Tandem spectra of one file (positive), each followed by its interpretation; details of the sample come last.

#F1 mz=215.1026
# ++++, > 60 %
127.0863 [C6H11N2O+ (C3H4O3 lost)]	169.0602 [C7H9N2O3+ (C2H6O lost)]	197.0914 [C9H13N2O3+ (H2O lost)]
# ++, 5–25 %
99.0918 [C5H11N2+]	125.0706 [C6H9N2O+ (C3H6O3 lost)]	141.1020 [C7H13N2O+ (C2H2O3 lost)]	155.0805 [C7H11N2O2+ (C2H4O2 lost)]	169.1329	197.1300
# +, ≤ 5 %
56.0501	72.0814 [C4H10N+]	74.9369	141.1376	215.1020 [precursor]
ID: Ion C9H15N2O4+, likely [M+H]+ of C9H14N2O4; structure open. Eluted at 5.1 min.
Structure candidates for C9H14N2O4 [M+H]+, most likely first: Cairomycin A, CC(C)C1NC(=O)C(CC(=O)O)NC1=O: 0.16 | none of these: 0.84

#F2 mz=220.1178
# ++++, > 60 %
90.0553 [C3H8NO2+]
# +++, 25–60 %
184.0963 [C9H14NO3+ (2 H2O lost)]	202.1067 [C9H16NO4+ (H2O lost)]	220.1171 [precursor]
# ++, 5–25 %
72.0450 [C3H6NO+]	85.0652 [C5H9O+]	98.0239 [C4H4NO2+]	103.0755 [C5H11O2+ (*C(O)C(C)(C)CO)]	116.0341 [C4H6NO3+ (*C(=O)NCCC(=O)O)]	124.0755 [C7H10NO+ (C2H8O4 lost)]	142.0858 [C7H12NO2+ (C2H6O3 lost)]
# +, ≤ 5 %
69.0704 [C5H9+]	95.0493 [C6H7O+]	174.1118 [C8H16NO3+ (CH2O2 lost)]
ID: Neutral formula C9H17NO5 ([M+H]+); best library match pantothenic acid, SMILES CC(C)(CO)C(O)C(=O)NCCC(=O)O. Eluted at 4.9 min.

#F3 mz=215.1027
# ++++, > 60 %
127.0863 [C6H11N2O+ (C3H4O3 lost)]	169.0602 [C7H9N2O3+ (C2H6O lost)]	197.0914 [C9H13N2O3+ (H2O lost)]
# ++, 5–25 %
85.0400 [C3H5N2O+]	86.0970 [C5H12N+]	99.0922 [C5H11N2+]	125.0708 [C6H9N2O+ (C3H6O3 lost)]	141.0650 [C6H9N2O2+ (C3H6O2 lost)]	141.1016 [C7H13N2O+ (C2H2O3 lost)]	155.0810 [C7H11N2O2+ (C2H4O2 lost)]	169.1327	197.1281
# +, ≤ 5 %
72.0816	187.1064 [C8H15N2O3+ (CO lost)]
ID: Ion C9H15N2O4+, likely [M+H]+ of C9H14N2O4; structure open. Eluted at 5.2 min.
Structure candidates for C9H14N2O4 [M+H]+, most likely first: Cairomycin A, CC(C)C1NC(=O)C(CC(=O)O)NC1=O: 0.16 | none of these: 0.84

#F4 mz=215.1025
# ++++, > 60 %
169.0602 [C7H9N2O3+ (C2H6O lost)]	197.0915 [C9H13N2O3+ (H2O lost)]
# +++, 25–60 %
127.0864 [C6H11N2O+ (C3H4O3 lost)]	169.1328
# ++, 5–25 %
72.0814 [C4H10N+]	86.0967 [C5H12N+]	99.0922 [C5H11N2+]	125.0704 [C6H9N2O+ (C3H6O3 lost)]	141.0653 [C6H9N2O2+ (C3H6O2 lost)]	141.1015 [C7H13N2O+ (C2H2O3 lost)]	141.1384	155.0809 [C7H11N2O2+ (C2H4O2 lost)]	197.1280
# +, ≤ 5 %
148.9811
ID: Ion C9H15N2O4+, likely [M+H]+ of C9H14N2O4; structure open. Eluted at 5.1 min.
Structure candidates for C9H14N2O4 [M+H]+, most likely first: Cairomycin A, CC(C)C1NC(=O)C(CC(=O)O)NC1=O: 0.16 | none of these: 0.84

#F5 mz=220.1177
# ++++, > 60 %
90.0553 [C3H8NO2+]
# +++, 25–60 %
184.0963 [C9H14NO3+ (2 H2O lost)]	202.1067 [C9H16NO4+ (H2O lost)]	220.1171 [precursor]
# ++, 5–25 %
72.0451 [C3H6NO+]	85.0652 [C5H9O+]	103.0755 [C5H11O2+ (*C(O)C(C)(C)CO)]	116.0341 [C4H6NO3+ (*C(=O)NCCC(=O)O)]	124.0755 [C7H10NO+ (C2H8O4 lost)]	142.0858 [C7H12NO2+ (C2H6O3 lost)]
# +, ≤ 5 %
69.0705 [C5H9+]	87.0807 [C5H11O+]	98.0238 [C4H4NO2+]	160.0963 [C7H14NO3+ (*CNC(=O)C(O)C(C)(C)CO)]
ID: [M+H]+ of pantothenic acid (C9H17NO5); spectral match. CC(C)(CO)C(O)C(=O)NCCC(=O)O Regioisomers cannot be ruled out by MS2. Eluted at 5.0 min.

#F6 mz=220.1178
# ++++, > 60 %
90.0553 [C3H8NO2+]
# +++, 25–60 %
184.0963 [C9H14NO3+ (2 H2O lost)]	202.1068 [C9H16NO4+ (H2O lost)]	220.1171 [precursor]
# ++, 5–25 %
72.0450 [C3H6NO+]	98.0240 [C4H4NO2+]	103.0756 [C5H11O2+ (*C(O)C(C)(C)CO)]	116.0342 [C4H6NO3+ (*C(=O)NCCC(=O)O)]	124.0755 [C7H10NO+ (C2H8O4 lost)]	142.0858 [C7H12NO2+ (C2H6O3 lost)]
# +, ≤ 5 %
69.0704 [C5H9+]	85.0654 [C5H9O+]	95.0496 [C6H7O+]	160.0964 [C7H14NO3+ (*CNC(=O)C(O)C(C)(C)CO)]
ID: pantothenic acid, C9H17NO5, [M+H]+, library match (level 2). SMILES C(=O)(O)CCNC(=O)C(O)C(C)(C)CO. Eluted at 4.9 min.

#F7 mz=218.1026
# ++++, > 60 %
130.0496 [C5H8NO3+ (C4H8O2 lost)]	148.0600 [C5H10NO4+ (C4H6O lost)]
# +++, 25–60 %
84.0449 [C4H6NO+]
# ++, 5–25 %
61.0427	71.0498 [C4H7O+]	72.0813 [C4H10N+]	101.0239 [C4H5O3+]	102.0552 [C4H8NO2+]	106.0133 [C2H4NO4+]	172.0966 [C8H14NO3+ (CH2O2 lost)]	179.8959	190.0491
ID: Ion C9H16NO5+, likely [M+H]+ of C9H15NO5; structure open. Likely class: Carboxylic acids and derivatives. Eluted at 5.2 min.
Structure candidates for C9H15NO5 [M+H]+, most likely first: 2-(butanoylamino)pentanedioic acid, CCCC(=O)NC(CCC(=O)O)C(=O)O: 0.39 | none of these: 0.61

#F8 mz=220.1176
# ++++, > 60 %
90.0553 [C3H8NO2+]
# +++, 25–60 %
202.1066 [C9H16NO4+ (H2O lost)]	220.1171 [precursor]
# ++, 5–25 %
72.0450 [C3H6NO+]	85.0652 [C5H9O+]	103.0754 [C5H11O2+ (*C(O)C(C)(C)CO)]	116.0341 [C4H6NO3+ (*C(=O)NCCC(=O)O)]	124.0755 [C7H10NO+ (C2H8O4 lost)]	142.0858 [C7H12NO2+ (C2H6O3 lost)]	184.0962 [C9H14NO3+ (2 H2O lost)]
# +, ≤ 5 %
69.0706 [C5H9+]	98.0238 [C4H4NO2+]	160.0967 [C7H14NO3+ (*CNC(=O)C(O)C(C)(C)CO)]	174.1114 [C8H16NO3+ (CH2O2 lost)]
ID: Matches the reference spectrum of pantothenic acid. Formula C9H17NO5, ion [M+H]+, structure CC(C)(CO)C(O)C(=O)NCCC(=O)O. Eluted at 5.1 min.

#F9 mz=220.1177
# ++++, > 60 %
90.0553 [C3H8NO2+]
# +++, 25–60 %
184.0963 [C9H14NO3+ (2 H2O lost)]	202.1067 [C9H16NO4+ (H2O lost)]	220.1170 [precursor]
# ++, 5–25 %
72.0450 [C3H6NO+]	85.0652 [C5H9O+]	98.0239 [C4H4NO2+]	103.0755 [C5H11O2+ (*C(O)C(C)(C)CO)]	116.0341 [C4H6NO3+ (*C(=O)NCCC(=O)O)]	124.0756 [C7H10NO+ (C2H8O4 lost)]	142.0857 [C7H12NO2+ (C2H6O3 lost)]
# +, ≤ 5 %
69.0704 [C5H9+]	95.0494 [C6H7O+]	160.0964 [C7H14NO3+ (*CNC(=O)C(O)C(C)(C)CO)]
ID: pantothenic acid, C9H17NO5, [M+H]+, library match (level 2). SMILES CC(C)(CO)C(O)C(=O)NCCC(=O)O Isomers are not excluded. Eluted at 5.1 min.

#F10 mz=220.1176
# ++++, > 60 %
90.0553 [C3H8NO2+]
# +++, 25–60 %
184.0962 [C9H14NO3+ (2 H2O lost)]	202.1066 [C9H16NO4+ (H2O lost)]	220.1170 [precursor]
# ++, 5–25 %
72.0450 [C3H6NO+]	85.0651 [C5H9O+]	103.0755 [C5H11O2+ (*C(O)C(C)(C)CO)]	116.0342 [C4H6NO3+ (*C(=O)NCCC(=O)O)]	124.0754 [C7H10NO+ (C2H8O4 lost)]	142.0858 [C7H12NO2+ (C2H6O3 lost)]
# +, ≤ 5 %
69.0705 [C5H9+]	95.0496 [C6H7O+]	98.0238 [C4H4NO2+]	174.1118 [C8H16NO3+ (CH2O2 lost)]
ID: C9H17NO5, seen as [M+H]+. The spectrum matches pantothenic acid, CC(C)(CO)C(O)C(=O)NCCC(=O)O (MSI level 2). No standard was run, so an isomer is possible. Eluted at 5.2 min.

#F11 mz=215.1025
# ++++, > 60 %
127.0864 [C6H11N2O+ (C3H4O3 lost)]	169.0601 [C7H9N2O3+ (C2H6O lost)]	197.0917 [C9H13N2O3+ (H2O lost)]
# +++, 25–60 %
155.0812 [C7H11N2O2+ (C2H4O2 lost)]
# ++, 5–25 %
72.0814 [C4H10N+]	85.0402 [C3H5N2O+]	86.0966 [C5H12N+]	99.0919 [C5H11N2+]	125.0707 [C6H9N2O+ (C3H6O3 lost)]	141.1019 [C7H13N2O+ (C2H2O3 lost)]	169.1324	197.1284
# +, ≤ 5 %
58.0659 [C3H8N+]	197.0448
ID: Ion C9H15N2O4+, likely [M+H]+ of C9H14N2O4; structure open. Eluted at 5.2 min.
Structure candidates for C9H14N2O4 [M+H]+, most likely first: Cairomycin A, CC(C)C1NC(=O)C(CC(=O)O)NC1=O: 0.16 | none of these: 0.84

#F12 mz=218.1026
# ++++, > 60 %
130.0496 [C5H8NO3+ (C4H8O2 lost)]	148.0598 [C5H10NO4+ (C4H6O lost)]
# +++, 25–60 %
84.0448 [C4H6NO+]
# ++, 5–25 %
51.9624	70.9803	71.0499 [C4H7O+]	102.0552 [C4H8NO2+]	126.0550 [C6H8NO2+ (C3H8O3 lost)]	150.0773	172.0963 [C8H14NO3+ (CH2O2 lost)]	190.0495
ID: Ion C9H16NO5+, likely [M+H]+ of C9H15NO5; structure open. Eluted at 5.2 min.
Structure candidates for C9H15NO5 [M+H]+, most likely first: 2-(butanoylamino)pentanedioic acid, CCCC(=O)NC(CCC(=O)O)C(=O)O: 0.43 | none of these: 0.57

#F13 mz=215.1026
# ++++, > 60 %
127.0864 [C6H11N2O+ (C3H4O3 lost)]	169.0602 [C7H9N2O3+ (C2H6O lost)]	197.0914 [C9H13N2O3+ (H2O lost)]
# +++, 25–60 %
155.0808 [C7H11N2O2+ (C2H4O2 lost)]
# ++, 5–25 %
86.0969 [C5H12N+]	99.0918 [C5H11N2+]	125.0710 [C6H9N2O+ (C3H6O3 lost)]	141.1020 [C7H13N2O+ (C2H2O3 lost)]	169.1330	187.1070 [C8H15N2O3+ (CO lost)]	197.1287
# +, ≤ 5 %
72.0813 [C4H10N+]	113.0354	141.0653 [C6H9N2O2+ (C3H6O2 lost)]
ID: Ion C9H15N2O4+, likely [M+H]+ of C9H14N2O4; structure open. Eluted at 5.2 min.
Structure candidates for C9H14N2O4 [M+H]+, most likely first: Cairomycin A, CC(C)C1NC(=O)C(CC(=O)O)NC1=O: 0.16 | none of these: 0.84

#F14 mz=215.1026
# ++++, > 60 %
169.0601 [C7H9N2O3+ (C2H6O lost)]	197.0914 [C9H13N2O3+ (H2O lost)]
# +++, 25–60 %
127.0864 [C6H11N2O+ (C3H4O3 lost)]
# ++, 5–25 %
86.0966 [C5H12N+]	99.0923 [C5H11N2+]	125.0707 [C6H9N2O+ (C3H6O3 lost)]	141.0649 [C6H9N2O2+ (C3H6O2 lost)]	141.1019 [C7H13N2O+ (C2H2O3 lost)]	155.0811 [C7H11N2O2+ (C2H4O2 lost)]	169.1330	197.1279
# +, ≤ 5 %
58.0662	114.0910 [C6H12NO+]
ID: Ion C9H15N2O4+, likely [M+H]+ of C9H14N2O4; structure open. Eluted at 5.1 min.
Structure candidates for C9H14N2O4 [M+H]+, most likely first: Cairomycin A, CC(C)C1NC(=O)C(CC(=O)O)NC1=O: 0.16 | none of these: 0.84

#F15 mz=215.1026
# ++++, > 60 %
169.0601 [C7H9N2O3+ (C2H6O lost)]	197.0914 [C9H13N2O3+ (H2O lost)]
# +++, 25–60 %
127.0864 [C6H11N2O+ (C3H4O3 lost)]	169.1326
# ++, 5–25 %
72.0813 [C4H10N+]	86.0969 [C5H12N+]	99.0920 [C5H11N2+]	125.0706 [C6H9N2O+ (C3H6O3 lost)]	141.1019 [C7H13N2O+ (C2H2O3 lost)]	155.0807 [C7H11N2O2+ (C2H4O2 lost)]	191.9399	197.1281
# +, ≤ 5 %
58.0656	154.1400
ID: Ion C9H15N2O4+, likely [M+H]+ of C9H14N2O4; structure open. Eluted at 5.1 min.
Structure candidates for C9H14N2O4 [M+H]+, most likely first: Cairomycin A, CC(C)C1NC(=O)C(CC(=O)O)NC1=O: 0.16 | none of these: 0.84

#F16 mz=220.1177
# ++++, > 60 %
90.0553 [C3H8NO2+]
# +++, 25–60 %
184.0962 [C9H14NO3+ (2 H2O lost)]	202.1067 [C9H16NO4+ (H2O lost)]	220.1171 [precursor]
# ++, 5–25 %
72.0450 [C3H6NO+]	85.0651 [C5H9O+]	98.0239 [C4H4NO2+]	103.0755 [C5H11O2+ (*C(O)C(C)(C)CO)]	116.0341 [C4H6NO3+ (*C(=O)NCCC(=O)O)]	124.0755 [C7H10NO+ (C2H8O4 lost)]	142.0859 [C7H12NO2+ (C2H6O3 lost)]
# +, ≤ 5 %
69.0705 [C5H9+]	166.0854 [C9H12NO2+ (3 H2O lost)]	174.1119 [C8H16NO3+ (CH2O2 lost)]
ID: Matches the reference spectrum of pantothenic acid. Formula C9H17NO5, ion [M+H]+, structure CC(C)(CO)C(O)C(=O)NCCC(=O)O. Stereochemistry is not determined. Eluted at 5.1 min.

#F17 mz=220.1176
# ++++, > 60 %
90.0553 [C3H8NO2+]
# +++, 25–60 %
184.0961 [C9H14NO3+ (2 H2O lost)]	202.1066 [C9H16NO4+ (H2O lost)]	220.1171 [precursor]
# ++, 5–25 %
72.0450 [C3H6NO+]	85.0652 [C5H9O+]	103.0755 [C5H11O2+ (*C(O)C(C)(C)CO)]	116.0342 [C4H6NO3+ (*C(=O)NCCC(=O)O)]	124.0755 [C7H10NO+ (C2H8O4 lost)]	142.0858 [C7H12NO2+ (C2H6O3 lost)]
# +, ≤ 5 %
69.0705 [C5H9+]	95.0493 [C6H7O+]	98.0239 [C4H4NO2+]	174.1122 [C8H16NO3+ (CH2O2 lost)]
ID: C9H17NO5, seen as [M+H]+. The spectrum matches pantothenic acid, CC(C)(CO)C(O)C(=O)NCCC(=O)O (MSI level 2). Eluted at 5.2 min.

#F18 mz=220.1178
# ++++, > 60 %
90.0553 [C3H8NO2+]
# +++, 25–60 %
184.0963 [C9H14NO3+ (2 H2O lost)]	202.1067 [C9H16NO4+ (H2O lost)]	220.1171 [precursor]
# ++, 5–25 %
72.0450 [C3H6NO+]	85.0651 [C5H9O+]	98.0240 [C4H4NO2+]	103.0756 [C5H11O2+ (*C(O)C(C)(C)CO)]	116.0342 [C4H6NO3+ (*C(=O)NCCC(=O)O)]	124.0754 [C7H10NO+ (C2H8O4 lost)]	142.0857 [C7H12NO2+ (C2H6O3 lost)]
# +, ≤ 5 %
69.0707 [C5H9+]	95.0494 [C6H7O+]	174.1121 [C8H16NO3+ (CH2O2 lost)]
ID: pantothenic acid, C9H17NO5, [M+H]+, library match (level 2). SMILES CC(C)(CO)C(O)C(=O)NCCC(=O)O. Eluted at 4.9 min.

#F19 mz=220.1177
# ++++, > 60 %
90.0553 [C3H8NO2+]
# +++, 25–60 %
184.0962 [C9H14NO3+ (2 H2O lost)]	202.1066 [C9H16NO4+ (H2O lost)]	220.1169 [precursor]
# ++, 5–25 %
72.0450 [C3H6NO+]	85.0652 [C5H9O+]	98.0238 [C4H4NO2+]	103.0756 [C5H11O2+ (*C(O)C(C)(C)CO)]	116.0341 [C4H6NO3+ (*C(=O)NCCC(=O)O)]	124.0755 [C7H10NO+ (C2H8O4 lost)]	142.0857 [C7H12NO2+ (C2H6O3 lost)]
# +, ≤ 5 %
69.0705 [C5H9+]	95.0494 [C6H7O+]	166.0859 [C9H12NO2+ (3 H2O lost)]
ID: C9H17NO5, seen as [M+H]+. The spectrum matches pantothenic acid, CC(C)(CO)C(O)C(=O)NCCC(=O)O (MSI level 2). Eluted at 5.2 min.

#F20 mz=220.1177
# ++++, > 60 %
90.0553 [C3H8NO2+]
# +++, 25–60 %
184.0961 [C9H14NO3+ (2 H2O lost)]	202.1066 [C9H16NO4+ (H2O lost)]	220.1170 [precursor]
# ++, 5–25 %
72.0450 [C3H6NO+]	85.0652 [C5H9O+]	98.0238 [C4H4NO2+]	103.0755 [C5H11O2+ (*C(O)C(C)(C)CO)]	116.0341 [C4H6NO3+ (*C(=O)NCCC(=O)O)]	124.0753 [C7H10NO+ (C2H8O4 lost)]	142.0858 [C7H12NO2+ (C2H6O3 lost)]
# +, ≤ 5 %
69.0704 [C5H9+]	95.0495 [C6H7O+]	174.1120 [C8H16NO3+ (CH2O2 lost)]
ID: Putatively pantothenic acid (C9H17NO5, [M+H]+): CC(C)(CO)C(O)C(=O)NCCC(=O)O A positional isomer or stereoisomer could give the same spectrum. Eluted at 5.2 min.

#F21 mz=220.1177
# ++++, > 60 %
90.0553 [C3H8NO2+]
# +++, 25–60 %
184.0963 [C9H14NO3+ (2 H2O lost)]	202.1067 [C9H16NO4+ (H2O lost)]	220.1171 [precursor]
# ++, 5–25 %
72.0450 [C3H6NO+]	85.0651 [C5H9O+]	98.0239 [C4H4NO2+]	103.0755 [C5H11O2+ (*C(O)C(C)(C)CO)]	116.0342 [C4H6NO3+ (*C(=O)NCCC(=O)O)]	124.0754 [C7H10NO+ (C2H8O4 lost)]	142.0857 [C7H12NO2+ (C2H6O3 lost)]
# +, ≤ 5 %
69.0706 [C5H9+]	87.0810 [C5H11O+]	160.0963 [C7H14NO3+ (*CNC(=O)C(O)C(C)(C)CO)]
ID: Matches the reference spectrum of pantothenic acid. Formula C9H17NO5, ion [M+H]+, structure CC(C)(CO)C(O)C(=O)NCCC(=O)O. Eluted at 5.0 min.

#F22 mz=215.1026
# ++++, > 60 %
127.0864 [C6H11N2O+ (C3H4O3 lost)]	169.0602 [C7H9N2O3+ (C2H6O lost)]	197.0914 [C9H13N2O3+ (H2O lost)]
# +++, 25–60 %
155.0810 [C7H11N2O2+ (C2H4O2 lost)]
# ++, 5–25 %
86.0967 [C5H12N+]	125.0709 [C6H9N2O+ (C3H6O3 lost)]	141.0648 [C6H9N2O2+ (C3H6O2 lost)]	141.1014 [C7H13N2O+ (C2H2O3 lost)]	169.1322	197.1275
# +, ≤ 5 %
72.0813 [C4H10N+]	99.0918 [C5H11N2+]	113.0348	141.1384
ID: Ion C9H15N2O4+, likely [M+H]+ of C9H14N2O4; structure open. Eluted at 5.2 min.
Structure candidates for C9H14N2O4 [M+H]+, most likely first: Cairomycin A, CC(C)C1NC(=O)C(CC(=O)O)NC1=O: 0.16 | none of these: 0.84

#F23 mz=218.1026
# ++++, > 60 %
130.0495 [C5H8NO3+ (C4H8O2 lost)]
# +++, 25–60 %
102.0551 [C4H8NO2+]	148.0598 [C5H10NO4+ (C4H6O lost)]
# ++, 5–25 %
51.0258	71.0497 [C4H7O+]	84.0448 [C4H6NO+]	126.0544 [C6H8NO2+ (C3H8O3 lost)]	154.0856 [C8H12NO2+ (CH2O2 + H2O lost)]	172.0971 [C8H14NO3+ (CH2O2 lost)]	190.0495
ID: Ion C9H16NO5+, likely [M+H]+ of C9H15NO5; structure open. Likely class: Carboxylic acids and derivatives. Eluted at 5.1 min.
Structure candidates for C9H15NO5 [M+H]+, most likely first: 2-(butanoylamino)pentanedioic acid, CCCC(=O)NC(CCC(=O)O)C(=O)O: 0.39 | none of these: 0.61

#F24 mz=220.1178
# ++++, > 60 %
90.0553 [C3H8NO2+]
# +++, 25–60 %
202.1067 [C9H16NO4+ (H2O lost)]	220.1171 [precursor]
# ++, 5–25 %
72.0451 [C3H6NO+]	98.0239 [C4H4NO2+]	103.0756 [C5H11O2+ (*C(O)C(C)(C)CO)]	116.0341 [C4H6NO3+ (*C(=O)NCCC(=O)O)]	124.0754 [C7H10NO+ (C2H8O4 lost)]	142.0860 [C7H12NO2+ (C2H6O3 lost)]	184.0963 [C9H14NO3+ (2 H2O lost)]
# +, ≤ 5 %
69.0706 [C5H9+]	85.0652 [C5H9O+]	166.0862 [C9H12NO2+ (3 H2O lost)]	174.1120 [C8H16NO3+ (CH2O2 lost)]
ID: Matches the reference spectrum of pantothenic acid. Formula C9H17NO5, ion [M+H]+, structure CC(C)(CO)C(O)C(=O)NCCC(=O)O. Eluted at 4.9 min.

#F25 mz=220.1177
# ++++, > 60 %
90.0553 [C3H8NO2+]
# +++, 25–60 %
202.1068 [C9H16NO4+ (H2O lost)]	220.1171 [precursor]
# ++, 5–25 %
72.0450 [C3H6NO+]	85.0651 [C5H9O+]	103.0754 [C5H11O2+ (*C(O)C(C)(C)CO)]	116.0341 [C4H6NO3+ (*C(=O)NCCC(=O)O)]	124.0754 [C7H10NO+ (C2H8O4 lost)]	142.0859 [C7H12NO2+ (C2H6O3 lost)]	184.0962 [C9H14NO3+ (2 H2O lost)]
# +, ≤ 5 %
69.0705 [C5H9+]	98.0240 [C4H4NO2+]	160.0961 [C7H14NO3+ (*CNC(=O)C(O)C(C)(C)CO)]	174.1118 [C8H16NO3+ (CH2O2 lost)]
ID: [M+H]+, C9H17NO5, CC(C)(CO)C(O)C(=O)NCCC(=O)O, pantothenic acid [level 2] Stereochemistry is not determined. Eluted at 5.0 min.

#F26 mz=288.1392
# ++++, > 60 %
199.0911 [C14H12F+ (C3H7NO2 lost)]
# ++, 5–25 %
62.0608 [C2H8NO+]	71.0504	179.0843 [C14H11+]	288.1388 [precursor]
# +, ≤ 5 %
63.9970
ID: Ion C17H19FNO2+, likely [M+H]+ of C17H18FNO2; structure open. Eluted at 5.1 min.
Structure candidates for C17H18FNO2 [M+H]+, most likely first: CC(C(=O)OCCN)c1ccc(-c2ccccc2)c(F)c1 (in silico): 0.14 | none of these: 0.86

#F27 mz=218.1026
# ++++, > 60 %
130.0494 [C5H8NO3+ (C4H8O2 lost)]	148.0600 [C5H10NO4+ (C4H6O lost)]
# +++, 25–60 %
84.0448 [C4H6NO+]	102.0551 [C4H8NO2+]	190.0488
# ++, 5–25 %
71.0499 [C4H7O+]	72.0814 [C4H10N+]	83.0134 [C4H3O2+]	134.0444 [C4H8NO4+ (C5H8O lost)]	172.0959 [C8H14NO3+ (CH2O2 lost)]
# +, ≤ 5 %
56.0503 [C3H6N+]	85.0536
ID: Ion C9H16NO5+, likely [M+H]+ of C9H15NO5; structure open. Likely class: Carboxylic acids and derivatives. Eluted at 5.2 min.
Structure candidates for C9H15NO5 [M+H]+, most likely first: 2-(butanoylamino)pentanedioic acid, CCCC(=O)NC(CCC(=O)O)C(=O)O: 0.39 | none of these: 0.61

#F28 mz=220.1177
# ++++, > 60 %
90.0553 [C3H8NO2+]
# +++, 25–60 %
184.0962 [C9H14NO3+ (2 H2O lost)]	202.1066 [C9H16NO4+ (H2O lost)]	220.1170 [precursor]
# ++, 5–25 %
72.0449 [C3H6NO+]	85.0653 [C5H9O+]	98.0239 [C4H4NO2+]	103.0756 [C5H11O2+ (*C(O)C(C)(C)CO)]	116.0341 [C4H6NO3+ (*C(=O)NCCC(=O)O)]	124.0755 [C7H10NO+ (C2H8O4 lost)]	142.0858 [C7H12NO2+ (C2H6O3 lost)]
# +, ≤ 5 %
69.0705 [C5H9+]	87.0807 [C5H11O+]	95.0494 [C6H7O+]
ID: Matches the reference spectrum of pantothenic acid. Formula C9H17NO5, ion [M+H]+, structure CC(C)(CO)C(O)C(=O)NCCC(=O)O. Eluted at 5.1 min.

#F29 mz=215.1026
# ++++, > 60 %
127.0863 [C6H11N2O+ (C3H4O3 lost)]	169.0602 [C7H9N2O3+ (C2H6O lost)]	197.0918 [C9H13N2O3+ (H2O lost)]
# +++, 25–60 %
169.1328
# ++, 5–25 %
72.0815 [C4H10N+]	85.0592	86.0969 [C5H12N+]	99.0915 [C5H11N2+]	125.0706 [C6H9N2O+ (C3H6O3 lost)]	141.1013 [C7H13N2O+ (C2H2O3 lost)]	155.0809 [C7H11N2O2+ (C2H4O2 lost)]	197.1279
# +, ≤ 5 %
127.8712	141.0649 [C6H9N2O2+ (C3H6O2 lost)]
ID: Ion C9H15N2O4+, likely [M+H]+ of C9H14N2O4; structure open. Eluted at 5.1 min.
Structure candidates for C9H14N2O4 [M+H]+, most likely first: Cairomycin A, CC(C)C1NC(=O)C(CC(=O)O)NC1=O: 0.16 | none of these: 0.84

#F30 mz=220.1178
# ++++, > 60 %
90.0553 [C3H8NO2+]
# +++, 25–60 %
184.0963 [C9H14NO3+ (2 H2O lost)]	202.1068 [C9H16NO4+ (H2O lost)]	220.1171 [precursor]
# ++, 5–25 %
72.0451 [C3H6NO+]	85.0652 [C5H9O+]	98.0238 [C4H4NO2+]	103.0754 [C5H11O2+ (*C(O)C(C)(C)CO)]	116.0342 [C4H6NO3+ (*C(=O)NCCC(=O)O)]	124.0756 [C7H10NO+ (C2H8O4 lost)]	142.0860 [C7H12NO2+ (C2H6O3 lost)]
# +, ≤ 5 %
69.0705 [C5H9+]	95.0491 [C6H7O+]	166.0863 [C9H12NO2+ (3 H2O lost)]
ID: [M+H]+ of pantothenic acid (C9H17NO5); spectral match. C(O)(C(=O)NCCC(=O)O)C(C)(C)CO. Eluted at 5.0 min.

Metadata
Organism: Streptomyces coelicolor
Instrument: Diones UltiMate 3000
Preparation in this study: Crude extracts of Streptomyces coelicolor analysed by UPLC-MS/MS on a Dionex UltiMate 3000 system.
Data set: Streptomyces data August 2019
Keywords: Streptomyces
Accession: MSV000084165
